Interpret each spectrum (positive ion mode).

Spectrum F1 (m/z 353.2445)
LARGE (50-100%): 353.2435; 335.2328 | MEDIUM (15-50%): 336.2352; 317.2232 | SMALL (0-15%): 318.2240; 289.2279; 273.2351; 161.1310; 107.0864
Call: Peaks explained: 335.2328 C19H31N2O3+, 317.2232 C19H29N2O2+, 289.2279 C18H29N2O+, 107.0864 C8H11+. C19H33N2O4+; most likely C19H32N2O4 as [M+H]+. No structure assigned. Likely class: Fatty Acyls. Retention time: 233 s.

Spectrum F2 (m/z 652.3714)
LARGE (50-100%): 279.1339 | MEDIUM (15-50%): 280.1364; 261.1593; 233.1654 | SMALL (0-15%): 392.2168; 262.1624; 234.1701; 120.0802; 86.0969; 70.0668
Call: Composition C35H50N5O7+; not identified further. This ion alone may not settle the call. Retention time: 235 s.

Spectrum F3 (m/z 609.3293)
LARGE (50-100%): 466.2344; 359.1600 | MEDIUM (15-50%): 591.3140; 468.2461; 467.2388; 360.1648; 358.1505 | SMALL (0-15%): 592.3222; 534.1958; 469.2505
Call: Main product ions: 466.2344 C26H32N3O5+, 359.1600 C19H23N2O5+. C33H45N4O7+; most likely C33H44N4O7 as [M+H]+. No structure assigned. Likely class: Tetrapyrroles and derivatives. Retention time: 236 s.

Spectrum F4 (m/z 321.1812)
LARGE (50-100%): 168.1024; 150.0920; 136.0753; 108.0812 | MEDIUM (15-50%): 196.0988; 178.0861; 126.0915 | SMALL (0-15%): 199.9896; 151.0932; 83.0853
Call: Fragments: 178.0861 C10H12NO2+, 168.1024 C9H14NO2+, 150.0920 C9H12NO+, 136.0753 C8H10NO+, 126.0915 C7H12NO+, 108.0812 C7H10N+. C17H25N2O4+; most likely C17H24N2O4 as [M+H]+. No structure assigned. Retention time: 238 s.

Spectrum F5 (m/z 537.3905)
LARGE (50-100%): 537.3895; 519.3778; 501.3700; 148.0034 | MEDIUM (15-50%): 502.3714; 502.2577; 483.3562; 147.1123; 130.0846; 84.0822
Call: Fragments: 519.3778 C30H51N2O5+, 501.3700 C30H49N2O4+, 147.1123 C6H15N2O2+. C30H53N2O6+; most likely C30H52N2O6 as [M+H]+. No structure assigned. Likely class: Steroids and steroid derivatives. Retention time: 239 s.
Candidates for C30H52N2O6 [M+H]+, with the chance of each: Lys-CA, CC(CCC(=O)NC(CCCCN)C(=O)O)C1CCC2C3C(O)CC4CC(O)CCC4(C)C3CC(O)C12C: 0.15 | other: 0.85

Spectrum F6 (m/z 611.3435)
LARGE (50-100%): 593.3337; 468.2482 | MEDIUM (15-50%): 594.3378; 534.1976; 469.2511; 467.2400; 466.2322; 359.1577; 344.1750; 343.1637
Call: Assigned ions: 593.3337 C33H45N4O6+, 468.2482 C26H34N3O5+. C33H47N4O7+; most likely C33H46N4O7 as [M+H]+. No structure assigned. Likely class: Tetrapyrroles and derivatives. Retention time: 240 s.
Candidates for C33H46N4O7 [M+H]+, with the chance of each: CCC1C(C=C2NC(Cc3[nH]c(CC4NC(=O)C(C(C)O)=C4C)c(C)c3CCC(=O)O)=C(CCC(=O)O)C2C)NC(=O)C1C: 0.06 | CC=C1C(O)NC(Cc2[nH]c(C=c3[nH]c(=C(O)C4NC(=O)C(C)C4CC)c(C)c3CCC(=O)O)c(CCC(=O)O)c2C)C1C: 0.06 | other: 0.88

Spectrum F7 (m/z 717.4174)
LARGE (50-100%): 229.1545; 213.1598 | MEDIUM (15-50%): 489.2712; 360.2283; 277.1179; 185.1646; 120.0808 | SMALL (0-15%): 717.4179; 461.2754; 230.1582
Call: Peaks explained: 489.2712 C25H37N4O6+, 229.1545 C11H21N2O3+, 213.1598 C11H21N2O2+, 185.1646 C10H21N2O+. C36H57N6O9+; most likely C36H56N6O9 as [M+H]+. No structure assigned. Retention time: 241 s.

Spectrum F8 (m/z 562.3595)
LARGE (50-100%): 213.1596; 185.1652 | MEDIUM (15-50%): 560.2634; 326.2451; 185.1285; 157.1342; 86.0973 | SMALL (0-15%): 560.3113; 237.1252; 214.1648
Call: Fragments: 213.1596 C11H21N2O2+, 185.1652 C10H21N2O+, 185.1285 C9H17N2O2+. C29H48N5O6+; most likely C29H47N5O6 as [M+H]+. No structure assigned. Retention time: 241 s.

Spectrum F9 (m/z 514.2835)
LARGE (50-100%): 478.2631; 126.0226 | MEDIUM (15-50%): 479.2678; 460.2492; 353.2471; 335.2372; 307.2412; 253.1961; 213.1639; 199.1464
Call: Peaks explained: 478.2631 C26H40NO5S+, 353.2471 C24H33O2+, 335.2372 C24H31O+, 307.2412 C23H31+, 253.1961 C19H25+, 126.0226 C2H8NO3S+. Composition C26H44NO7S+; not identified further. Likely class: Steroids and steroid derivatives. Retention time: 246 s.

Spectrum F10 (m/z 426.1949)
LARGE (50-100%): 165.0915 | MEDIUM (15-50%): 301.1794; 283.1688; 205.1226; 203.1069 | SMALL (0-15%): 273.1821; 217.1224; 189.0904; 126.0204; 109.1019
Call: Peaks explained: 203.1069 C13H15O2+, 165.0915 C10H13O2+. Composition C21H32NO6S+; not identified further. Retention time: 251 s.

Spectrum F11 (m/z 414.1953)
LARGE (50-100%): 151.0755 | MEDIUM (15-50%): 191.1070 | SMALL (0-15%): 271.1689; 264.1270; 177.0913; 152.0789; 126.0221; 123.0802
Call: Fragments: 191.1070 C12H15O2+, 177.0913 C11H13O2+, 151.0755 C9H11O2+, 126.0221 C2H8NO3S+. Composition C20H32NO6S+; not identified further. Likely class: Benzopyrans. Retention time: 252 s.

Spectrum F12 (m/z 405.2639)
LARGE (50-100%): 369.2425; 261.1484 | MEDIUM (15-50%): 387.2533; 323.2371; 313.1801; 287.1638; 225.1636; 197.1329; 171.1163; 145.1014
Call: Fragments: 387.2533 C24H35O4+, 369.2425 C24H33O3+, 323.2371 C23H31O+, 261.1484 C16H21O3+. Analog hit: 3alpha,6beta,7beta,12alpha-Tetrahydroxy-5beta-cholan-24-oic Acid | CC(CCC(=O)O)C1CCC2C3C(O)C(O)C4CC(O)CCC4(C)C3CC(O)C12C | [M+H-2H2O]+ | delta +15.9949 | +O. That gives C24H37O5+. Treat the relationship as a lead only. Retention time: 254 s.

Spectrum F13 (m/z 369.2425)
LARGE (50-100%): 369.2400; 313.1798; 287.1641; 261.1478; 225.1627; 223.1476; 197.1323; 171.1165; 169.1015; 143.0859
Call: No annotation. Retention time: 254 s.

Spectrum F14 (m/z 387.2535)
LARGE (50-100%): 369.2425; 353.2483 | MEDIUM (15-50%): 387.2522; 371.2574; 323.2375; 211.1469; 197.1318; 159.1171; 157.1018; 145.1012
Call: Fragments: 369.2425 C24H33O3+, 323.2375 C23H31O+, 197.1318 C15H17+, 157.1018 C12H13+. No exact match. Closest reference: 3-alpha-7-beta-12-keto, CC(CCC(=O)O)C1CCC2C3C(O)CC4CC(O)CCC4(C)C3CC(=O)C12C ([M+H-2H2O]+ 371.2581), shifted by +15.9949 (+O). Ion formula C24H35O4+. Treat the relationship as a lead only. Possibly an in-source product of F12. Retention time: 254 s.

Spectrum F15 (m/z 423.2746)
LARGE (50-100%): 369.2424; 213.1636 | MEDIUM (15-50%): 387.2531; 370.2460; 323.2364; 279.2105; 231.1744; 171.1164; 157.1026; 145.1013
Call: Fragments: 387.2531 C24H35O4+, 369.2424 C24H33O3+, 213.1636 C16H21+. Composition C24H39O6+; not identified further. Likely class: Steroids and steroid derivatives. Retention time: 256 s.

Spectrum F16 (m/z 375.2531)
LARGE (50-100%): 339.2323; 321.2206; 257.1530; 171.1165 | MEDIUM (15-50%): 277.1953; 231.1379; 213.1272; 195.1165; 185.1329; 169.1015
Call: Peaks explained: 339.2323 C23H31O2+, 321.2206 C23H29O+, 257.1530 C17H21O2+, 231.1379 C15H19O2+, 213.1272 C15H17O+, 171.1165 C13H15+. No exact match. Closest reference: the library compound, CC(C=CC(=O)O)C1CCC2C3C(O)C(O)C4CC(O)CCC4(C)C3CCC12C ([M+H-H2O]+ 389.2686), shifted by -14.0157 (-CH2). Ion formula C23H35O4+. Retention time: 272 s.

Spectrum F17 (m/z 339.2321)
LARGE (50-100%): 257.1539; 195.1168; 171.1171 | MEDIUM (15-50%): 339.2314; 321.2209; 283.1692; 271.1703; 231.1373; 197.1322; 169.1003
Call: Assigned ions: 283.1692 C19H23O2+, 257.1539 C17H21O2+, 231.1373 C15H19O2+, 197.1322 C15H17+, 195.1168 C15H15+, 171.1171 C13H15+. Composition C23H31O2+; not identified further. Retention time: 272 s.

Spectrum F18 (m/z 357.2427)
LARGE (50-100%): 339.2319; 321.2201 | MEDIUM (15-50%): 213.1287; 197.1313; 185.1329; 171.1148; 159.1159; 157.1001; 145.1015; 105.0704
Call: Fragment formulas: 339.2319 C23H31O2+, 185.1329 C14H17+, 145.1015 C11H13+, 105.0704 C8H9+. Composition C23H33O3+; not identified further. Likely class: Steroids and steroid derivatives. Retention time: 272 s.

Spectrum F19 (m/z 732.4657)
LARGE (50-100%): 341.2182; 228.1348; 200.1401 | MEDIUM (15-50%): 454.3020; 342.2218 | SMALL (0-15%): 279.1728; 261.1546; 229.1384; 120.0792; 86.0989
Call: Main product ions: 454.3020 C22H40N5O5+, 228.1348 C10H18N3O3+, 200.1401 C9H18N3O2+. C37H62N7O8+; most likely C37H61N7O8 as [M+H]+. No structure assigned. Likely class: Carboxylic acids and derivatives. Retention time: 278 s.

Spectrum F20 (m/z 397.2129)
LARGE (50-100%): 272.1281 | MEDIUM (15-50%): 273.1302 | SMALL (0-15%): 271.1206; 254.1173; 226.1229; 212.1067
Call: Assigned ions: 272.1281 C16H18NO3+, 254.1173 C16H16NO2+. Composition C23H29N2O4+; not identified further. Retention time: 283 s.

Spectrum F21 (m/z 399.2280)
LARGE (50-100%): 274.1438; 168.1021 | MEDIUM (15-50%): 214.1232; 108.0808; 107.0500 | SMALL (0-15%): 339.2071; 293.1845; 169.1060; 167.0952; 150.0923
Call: Fragments: 274.1438 C16H20NO3+, 214.1232 C14H16NO+, 168.1021 C9H14NO2+, 107.0500 C7H7O+. C23H31N2O4+; most likely C23H30N2O4 as [M+H]+. No structure assigned. Retention time: 290 s.

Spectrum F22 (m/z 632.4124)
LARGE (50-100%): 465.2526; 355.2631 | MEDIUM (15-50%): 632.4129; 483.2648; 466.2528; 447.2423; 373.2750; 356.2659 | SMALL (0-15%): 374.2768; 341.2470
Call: Unknown. Retention time: 292 s.

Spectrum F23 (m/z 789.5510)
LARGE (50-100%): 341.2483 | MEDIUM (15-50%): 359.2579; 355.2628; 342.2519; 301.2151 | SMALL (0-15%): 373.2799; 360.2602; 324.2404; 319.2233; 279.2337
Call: Assigned ions: 359.2579 C23H35O3+, 355.2628 C24H35O2+, 341.2483 C23H33O2+, 301.2151 C20H29O2+. Composition C46H77O10+; not identified further. Retention time: 292 s.
Candidates for C23H38O5 [2M+H]+, with the chance of each: Norcholic acid, CC(CC(=O)O)C1CCC2C3C(O)CC4CC(O)CCC4(C)C3CC(O)C12C: 0.30 | Noravicholic acid, CC(CC(=O)O)C1C(O)CC2C3C(O)CC4CC(O)CCC4(C)C3CCC21C: 0.15 | other: 0.55

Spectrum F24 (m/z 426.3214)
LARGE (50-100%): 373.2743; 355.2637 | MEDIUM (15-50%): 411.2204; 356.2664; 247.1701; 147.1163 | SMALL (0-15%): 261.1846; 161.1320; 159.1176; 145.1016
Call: Fragment formulas: 373.2743 C24H37O3+, 355.2637 C24H35O2+. cholic acid, CC(CCC(=O)O)C1CCC2C3C(O)CC4CC(O)CCC4(C)C3CC(O)C12C or a close isomer (C24H40O5, [M+NH4]+). Likely class: Steroids and steroid derivatives. Retention time: 312 s.
Candidates for C24H40O5 [M+NH4]+, with the chance of each: cholic acid, CC(CCC(=O)O)C1CCC2C3C(O)CC4CC(O)CCC4(C)C3CC(O)C12C: 0.44 | Muricholic acid, CC(CCC(=O)O)C1CCC2C3C(O)C(O)C4CC(O)CCC4(C)C3CCC12C: 0.10 | CC(CCC(=O)O)C1C(O)CC2C3C(O)CC4CCCCC4(C)C3CC(O)C21C: 0.07 | CC(CCC(=O)O)C1CC(O)C2C3CCC4CC(O)CCC4(C)C3C(O)CC12C: 0.05 | 1,3,12-Trihydroxycholan-24-oic acid, CC(CCC(=O)O)C1CCC2C3CCC4CC(O)CC(O)C4(C)C3CC(O)C12C: 0.04 | other: 0.30

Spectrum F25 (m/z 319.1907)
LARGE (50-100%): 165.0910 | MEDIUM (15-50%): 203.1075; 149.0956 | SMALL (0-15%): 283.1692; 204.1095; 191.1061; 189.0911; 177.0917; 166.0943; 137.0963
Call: Assigned ions: 203.1075 C13H15O2+, 165.0910 C10H13O2+, 149.0956 C10H13O+. C19H27O4+; most likely C19H26O4 as [M+H]+. No structure assigned. Retention time: 312 s.

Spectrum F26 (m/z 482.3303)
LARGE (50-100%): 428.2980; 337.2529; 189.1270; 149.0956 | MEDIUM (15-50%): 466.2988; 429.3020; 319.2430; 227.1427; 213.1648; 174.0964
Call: Main product ions: 428.2980 C27H42NOS+, 337.2529 C24H33O+, 189.1270 C13H17O+, 149.0956 C10H13O+. C27H48NO4S+; most likely C27H47NO4S as [M+H]+. No structure assigned. Retention time: 324 s.
Candidates for C27H47NO4S [M+H]+, with the chance of each: CSCCNC(=O)CCC(C)C1CCC2C3C(O)CC4CC(O)CCC4(C)C3CC(O)C12C: 0.52 | CSCCNC(=O)CCC(C)C1CCC2C3C(O)C(O)C4CC(O)CCC4(C)C3CCC12C: 0.09 | other: 0.39

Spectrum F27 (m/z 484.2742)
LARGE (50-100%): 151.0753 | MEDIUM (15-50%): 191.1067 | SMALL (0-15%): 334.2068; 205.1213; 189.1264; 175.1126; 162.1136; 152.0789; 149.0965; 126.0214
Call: Peaks explained: 191.1067 C12H15O2+, 151.0753 C9H11O2+, 149.0965 C10H13O+, 126.0214 C2H8NO3S+. C25H42NO6S+; most likely C25H41NO6S as [M+H]+. No structure assigned. Likely class: Prenol lipids. Retention time: 329 s.
Candidates for C25H41NO6S [M+H]+, with the chance of each: Cc1c(O)cc2c(c1C)OC(C)(CCCC(C)CCCC(C)C(=O)NCCS(=O)(=O)O)CC2 (in silico): 0.20 | other: 0.80

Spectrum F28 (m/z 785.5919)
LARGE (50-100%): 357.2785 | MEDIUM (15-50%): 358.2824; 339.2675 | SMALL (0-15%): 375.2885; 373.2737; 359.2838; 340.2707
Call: Fragments: 357.2785 C24H37O2+, 339.2675 C24H35O+. Composition C48H81O8+; not identified further. Likely class: Steroids and steroid derivatives. Retention time: 337 s.
Candidates for C24H40O4 [2M+H]+, with the chance of each: Deoxycholic acid, CC(CCC(=O)O)C1CCC2C3CCC4CC(O)CCC4(C)C3CC(O)C12C: 0.30 | ChenoDeoxyCholic acid, CC(CCC(=O)O)C1CCC2C3C(O)CC4CC(O)CCC4(C)C3CCC12C: 0.13 | Hyodeoxycholic acid, CC(CCC(=O)O)C1CCC2C3CC(O)C4CC(O)CCC4(C)C3CCC12C: 0.05 | CC(CCC(=O)O)C1CCC2C3CCC4CC(O)CCC4(C)C3C(O)CC12C: 0.04 | 1beta,3alpha-Dihydroxy-5beta-cholan-24-oic Acid, CC(CCC(=O)O)C1CCC2C3CCC4CC(O)CC(O)C4(C)C3CCC12C: 0.03 | other: 0.45

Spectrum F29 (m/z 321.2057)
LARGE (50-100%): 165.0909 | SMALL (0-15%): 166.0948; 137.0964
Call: Assigned ions: 165.0909 C10H13O2+, 137.0964 C9H13O+. Putatively 5'-Carboxy-alpha-chromanol (C19H28O4, [M+H]+): Cc1c(C)c2c(c(C)c1O)CCC(C)(CCCC(C)C(=O)O)O2. Retention time: 345 s.

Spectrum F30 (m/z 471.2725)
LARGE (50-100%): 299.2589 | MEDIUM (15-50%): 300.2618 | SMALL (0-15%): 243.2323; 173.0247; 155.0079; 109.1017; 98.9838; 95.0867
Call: Lipid LPG 15:0 (C21H43O9P, [M+H]+); chains and positions are not fixed. Retention time: 370 s.

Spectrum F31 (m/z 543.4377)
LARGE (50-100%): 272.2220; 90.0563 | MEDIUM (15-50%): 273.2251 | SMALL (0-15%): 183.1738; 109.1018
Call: Fragment formulas: 272.2220 C15H30NO3+, 183.1738 C12H23O+, 109.1018 C8H13+. Composition C30H59N2O6+; not identified further. Likely class: Carboxylic acids and derivatives. Retention time: 383 s.

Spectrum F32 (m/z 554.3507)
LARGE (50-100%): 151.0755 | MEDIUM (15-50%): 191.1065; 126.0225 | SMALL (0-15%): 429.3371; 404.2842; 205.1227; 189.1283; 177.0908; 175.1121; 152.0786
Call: Assigned ions: 205.1227 C13H17O2+, 191.1065 C12H15O2+, 151.0755 C9H11O2+, 126.0225 C2H8NO3S+. C30H52NO6S+; most likely C30H51NO6S as [M+H]+. No structure assigned. Likely class: Prenol lipids. Retention time: 409 s.
Candidates for C30H51NO6S [M+H]+, with the chance of each: Cc1c(O)cc2c(c1C)OC(C)(CCCC(C)CCCC(C)CCCC(C)C(=O)NCCS(=O)(=O)O)CC2 (in silico): 0.20 | other: 0.80

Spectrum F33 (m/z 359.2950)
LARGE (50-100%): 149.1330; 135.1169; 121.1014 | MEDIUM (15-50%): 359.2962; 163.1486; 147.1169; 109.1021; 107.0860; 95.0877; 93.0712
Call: Assigned ions: 149.1330 C11H17+, 135.1169 C10H15+, 121.1014 C9H13+. Composition C24H39O2+; not identified further. Likely class: Steroids and steroid derivatives. Retention time: 417 s.

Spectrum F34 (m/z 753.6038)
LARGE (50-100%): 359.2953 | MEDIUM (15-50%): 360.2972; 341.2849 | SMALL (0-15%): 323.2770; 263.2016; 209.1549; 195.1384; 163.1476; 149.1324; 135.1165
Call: Fragments: 359.2953 C24H39O2+, 341.2849 C24H37O+, 263.2016 C17H27O2+, 195.1384 C12H19O2+, 163.1476 C12H19+, 149.1324 C11H17+. Composition C48H81O6+; not identified further. Likely class: Steroids and steroid derivatives. Retention time: 417 s.

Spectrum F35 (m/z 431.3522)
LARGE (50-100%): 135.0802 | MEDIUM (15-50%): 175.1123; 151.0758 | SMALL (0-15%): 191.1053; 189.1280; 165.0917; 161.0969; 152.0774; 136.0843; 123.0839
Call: Main product ions: 189.1280 C13H17O+, 175.1123 C12H15O+, 165.0917 C10H13O2+, 161.0969 C11H13O+, 151.0758 C9H11O2+, 135.0802 C9H11O+. Composition C28H47O3+; not identified further. Retention time: 458 s.
Candidates for C28H46O3 [M+H]+, with the chance of each: Cc1ccc2c(c1C)OC(C)(CCCC(C)CCCC(C)CCCC(C)C(=O)O)CC2 (in silico): 0.14 | other: 0.86

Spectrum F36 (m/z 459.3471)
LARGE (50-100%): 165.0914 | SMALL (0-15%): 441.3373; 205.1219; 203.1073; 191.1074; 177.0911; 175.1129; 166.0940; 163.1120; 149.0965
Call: Peaks explained: 205.1219 C13H17O2+, 191.1074 C12H15O2+, 165.0914 C10H13O2+, 149.0965 C10H13O+. Composition C29H47O4+; not identified further. Likely class: Prenol lipids. Retention time: 485 s.

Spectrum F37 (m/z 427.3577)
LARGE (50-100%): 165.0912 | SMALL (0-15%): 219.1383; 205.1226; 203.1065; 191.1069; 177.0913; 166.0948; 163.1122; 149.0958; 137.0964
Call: Main product ions: 205.1226 C13H17O2+, 203.1065 C13H15O2+, 191.1069 C12H15O2+, 177.0913 C11H13O2+, 165.0912 C10H13O2+, 149.0958 C10H13O+. Composition C29H47O2+; not identified further. Likely class: Prenol lipids. Retention time: 497 s.
Candidates for C29H46O2 [M+H]+, with the chance of each: CC(C)=CCCC(C)=CCCC(C)CCCC1(C)CCc2c(C)c(O)c(C)c(C)c2O1: 0.48 | other: 0.52

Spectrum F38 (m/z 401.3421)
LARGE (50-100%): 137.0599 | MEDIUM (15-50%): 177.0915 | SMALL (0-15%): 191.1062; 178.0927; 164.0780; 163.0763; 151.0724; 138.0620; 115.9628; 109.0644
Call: Peaks explained: 191.1062 C12H15O2+, 177.0915 C11H13O2+, 137.0599 C8H9O2+. Composition C27H45O2+; not identified further. Likely class: Prenol lipids. Retention time: 502 s.
Candidates for C27H44O2 [M+H]+, with the chance of each: CC(=CCCC1(C)CCc2cc(O)cc(C)c2O1)CCCC(C)CCCC(C)C: 0.30 | other: 0.70

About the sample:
Organism: Mus musculus
MS platform: impact
Method: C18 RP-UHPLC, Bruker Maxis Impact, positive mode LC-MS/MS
Tags: GNPS, Metabolomics, mus musculus
